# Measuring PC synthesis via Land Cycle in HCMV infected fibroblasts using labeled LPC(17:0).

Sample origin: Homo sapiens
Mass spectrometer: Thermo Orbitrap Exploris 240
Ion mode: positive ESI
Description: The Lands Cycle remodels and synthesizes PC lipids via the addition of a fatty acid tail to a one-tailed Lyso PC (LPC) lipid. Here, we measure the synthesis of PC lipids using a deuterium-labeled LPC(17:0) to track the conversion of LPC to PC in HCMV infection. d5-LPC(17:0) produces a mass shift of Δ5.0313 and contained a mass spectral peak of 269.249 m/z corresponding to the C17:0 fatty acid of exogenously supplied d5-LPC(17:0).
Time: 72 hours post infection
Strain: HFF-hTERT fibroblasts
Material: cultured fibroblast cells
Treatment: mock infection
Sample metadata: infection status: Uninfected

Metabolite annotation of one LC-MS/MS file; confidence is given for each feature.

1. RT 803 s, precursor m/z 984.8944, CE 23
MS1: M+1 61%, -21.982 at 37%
	202.089:350
	228.961:394
	228.973:309
	559.485:263
	563.913:234
	599.503:723 <C39H67O4+>
	620.845:183
	685.614:284 <C45H81O4+>
	687.629:999 <C45H83O4+>
Assignment: Lipid: TG 60:4 (C63H114O6, [M+NH4]+). Only the total of carbons and double bonds is known.

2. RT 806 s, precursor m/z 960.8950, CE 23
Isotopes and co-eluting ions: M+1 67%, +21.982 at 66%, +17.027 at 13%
	100.112:51
	102.128:999
	153.979:43
	180.960:41
	202.078:181
	228.965:147
	577.518:305 <C37H69O4+>
	603.535:44 <C39H71O4+>
	605.550:57 <C39H73O4+>
	633.578:53
	659.598:51 <C43H79O4+>
	661.612:346 <C43H81O4+>
	662.616:53
	673.611:118 <C44H81O4+>
	675.624:71
	687.627:220 <C45H83O4+>
	928.508:40
Assignment: Composition C61H118NO6+; not identified further. Likely class: Glycerolipids.

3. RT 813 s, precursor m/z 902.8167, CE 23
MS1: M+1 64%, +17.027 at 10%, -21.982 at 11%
	601.518:97 <C39H69O4+>
	602.522:47
	603.534:999 <C39H71O4+>
	604.540:60
	605.547:123
Assignment: Lipid: TG 54:3 (C57H104O6, [M+NH4]+). Only the total of carbons and double bonds is known.

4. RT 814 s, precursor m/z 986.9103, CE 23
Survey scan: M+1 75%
	103.131:62
	157.897:47
	228.968:205
	498.179:57
	542.059:52
	575.505:52
	577.521:72
	589.521:63
	601.517:70
	603.534:627 <C39H71O4+>
	631.572:86
	685.614:78 <C45H81O4+>
	687.628:999 <C45H83O4+>
	689.641:110
	701.645:170 <C46H85O4+>
	713.637:63
	715.657:62
Assignment: Level 3: TG 60:3 | C63H116O6 | [M+NH4]+.

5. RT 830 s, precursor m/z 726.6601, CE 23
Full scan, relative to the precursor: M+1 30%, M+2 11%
	83.084:271
	102.128:999
	202.089:552
	228.963:409
	265.831:292
	425.364:333 <C26H49O4+>
	509.458:317
	537.487:567 <C34H65O4+>
	565.518:476 <C36H69O4+>
	629.849:285
Assignment: Composition C44H88NO6+; not identified further.

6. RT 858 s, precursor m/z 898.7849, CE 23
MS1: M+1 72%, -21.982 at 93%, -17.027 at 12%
	228.959:45
	599.502:678 <C39H67O4+>
	600.506:134
	601.517:999 <C39H69O4+>
	602.522:48
	603.533:128 <C39H71O4+>
Assignment: Lipid: TG 54:5 (C57H100O6, [M+NH4]+). Sum composition; the individual chains are not resolved.

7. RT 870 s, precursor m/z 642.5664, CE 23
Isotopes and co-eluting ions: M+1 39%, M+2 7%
	74.090:181
	76.037:171
	135.081:309 <C9H11O+>
	191.107:593 <C12H15O2+>
	202.077:927
	228.971:295
	264.184:171
	362.763:180
	397.331:202 <C24H45O4+>
	425.363:631 <C26H49O4+>
	453.394:999 <C28H53O4+>
	481.426:633 <C30H57O4+>
	487.781:172
	536.555:165
	590.224:187
Assignment: Best ion formula, uncertain: C38H76NO6+.

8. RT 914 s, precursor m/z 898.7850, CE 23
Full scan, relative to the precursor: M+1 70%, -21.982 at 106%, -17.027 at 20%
	261.222:42 <C18H29O+>
	263.237:48 <C18H31O+>
	599.503:819 <C39H67O4+>
	600.506:151
	601.517:999 <C39H69O4+>
	602.523:50
	603.536:142 <C39H71O4+>
	881.758:54 <C57H101O6+ (NH3 lost)>
Assignment: C57H104NO6+; most likely C57H100O6 as [M+NH4]+. No structure assigned. Likely class: Glycerolipids.
